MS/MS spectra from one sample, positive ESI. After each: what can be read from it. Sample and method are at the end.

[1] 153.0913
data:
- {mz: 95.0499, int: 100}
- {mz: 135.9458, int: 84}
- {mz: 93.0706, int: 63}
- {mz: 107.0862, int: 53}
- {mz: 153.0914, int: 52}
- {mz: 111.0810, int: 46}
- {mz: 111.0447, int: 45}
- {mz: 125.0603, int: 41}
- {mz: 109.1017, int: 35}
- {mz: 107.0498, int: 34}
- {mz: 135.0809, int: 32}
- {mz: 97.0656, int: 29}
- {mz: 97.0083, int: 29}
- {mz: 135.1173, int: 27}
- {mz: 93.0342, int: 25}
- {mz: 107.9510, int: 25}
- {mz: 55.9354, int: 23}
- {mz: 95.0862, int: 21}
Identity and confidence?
Ion formula C9H13O2+; adduct and structure open. Confidence 0.99. tR 9.5 min.
Annotated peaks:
  93.0342 C6H5O+ loss of C3H8O
  93.0706 C7H9+ loss of C2H4O2
  95.0499 C6H7O+ loss of C3H6O
  95.0862 C7H11+ loss of C2H2O2
  97.0656 C6H9O+ loss of C3H4O
  107.0498 C7H7O+ loss of C2H6O
  107.0862 C8H11+ loss of CH2O2
  109.1017 C8H13+ loss of CO2
  111.0447 C6H7O2+ loss of C3H6
  111.0810 C7H11O+ loss of C2H2O
  125.0603 C7H9O2+ loss of C2H4
  135.0809 C9H11O+ loss of H2O
  153.0914 precursor

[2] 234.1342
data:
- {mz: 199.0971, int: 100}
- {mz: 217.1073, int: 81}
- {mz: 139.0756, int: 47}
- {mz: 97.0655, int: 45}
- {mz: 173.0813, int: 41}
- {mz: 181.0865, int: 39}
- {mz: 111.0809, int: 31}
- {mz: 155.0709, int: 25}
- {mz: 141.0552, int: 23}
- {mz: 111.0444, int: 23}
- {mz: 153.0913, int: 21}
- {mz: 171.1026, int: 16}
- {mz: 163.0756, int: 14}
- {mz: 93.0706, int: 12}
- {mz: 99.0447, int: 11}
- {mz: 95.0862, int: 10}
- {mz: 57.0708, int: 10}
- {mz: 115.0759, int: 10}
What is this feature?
Ion formula C10H20NO5+; adduct and structure open. Confidence 1.00. tR 9.5 min.
Annotated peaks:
  57.0708 C4H9+
  93.0706 C7H9+
  95.0862 C7H11+
  97.0655 C6H9O+
  99.0447 C5H7O2+
  111.0444 C6H7O2+
  111.0809 C7H11O+
  115.0759 C6H11O2+
  139.0756 C8H11O2+ loss of C2H9NO3
  141.0552 C7H9O3+ loss of C3H11NO2
  153.0913 C9H13O2+ loss of CH7NO3
  155.0709 C8H11O3+ loss of C2H9NO2
  163.0756 C10H11O2+ loss of H9NO3
  171.1026 C9H15O3+ loss of CH5NO2
  173.0813 C8H13O4+ loss of C2H7NO
  181.0865 C10H13O3+ loss of 2 H2O + NH3
  199.0971 C10H15O4+ loss of H2O + NH3
  217.1073 C10H17O5+ loss of NH3

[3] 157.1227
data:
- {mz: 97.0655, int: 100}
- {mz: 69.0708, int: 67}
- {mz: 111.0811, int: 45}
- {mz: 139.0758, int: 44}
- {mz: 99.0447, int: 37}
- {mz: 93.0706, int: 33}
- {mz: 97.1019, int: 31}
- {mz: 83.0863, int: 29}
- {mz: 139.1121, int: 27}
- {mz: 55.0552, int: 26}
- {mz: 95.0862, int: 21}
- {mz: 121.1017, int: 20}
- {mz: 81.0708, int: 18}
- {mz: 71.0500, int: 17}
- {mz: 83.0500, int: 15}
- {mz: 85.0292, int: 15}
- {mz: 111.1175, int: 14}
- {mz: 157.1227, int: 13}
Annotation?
Ion C9H17O2+, likely [M+H]+ of C9H16O2; structure open. Confidence 0.96. tR 9.5 min.
Annotated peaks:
  55.0552 C4H7+
  69.0708 C5H9+ loss of C4H8O2
  71.0500 C4H7O+ loss of C5H10O
  81.0708 C6H9+ loss of C3H8O2
  83.0500 C5H7O+ loss of C4H10O
  83.0863 C6H11+ loss of C3H6O2
  85.0292 C4H5O2+ loss of C5H12
  93.0706 C7H9+ loss of C2H8O2
  95.0862 C7H11+ loss of C2H6O2
  97.0655 C6H9O+ loss of C3H8O
  97.1019 C7H13+ loss of C2H4O2
  99.0447 C5H7O2+ loss of C4H10
  111.0811 C7H11O+ loss of C2H6O
  111.1175 C8H15+ loss of CH2O2
  121.1017 C9H13+ loss of 2 H2O
  139.1121 C9H15O+ loss of H2O
  157.1227 precursor

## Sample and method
Source given for the study: C57BL/6
MS platform: Q-Exactive
Study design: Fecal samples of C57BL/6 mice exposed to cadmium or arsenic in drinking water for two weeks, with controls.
Method: nanoLC Q-Exactive positive DDA
Dataset: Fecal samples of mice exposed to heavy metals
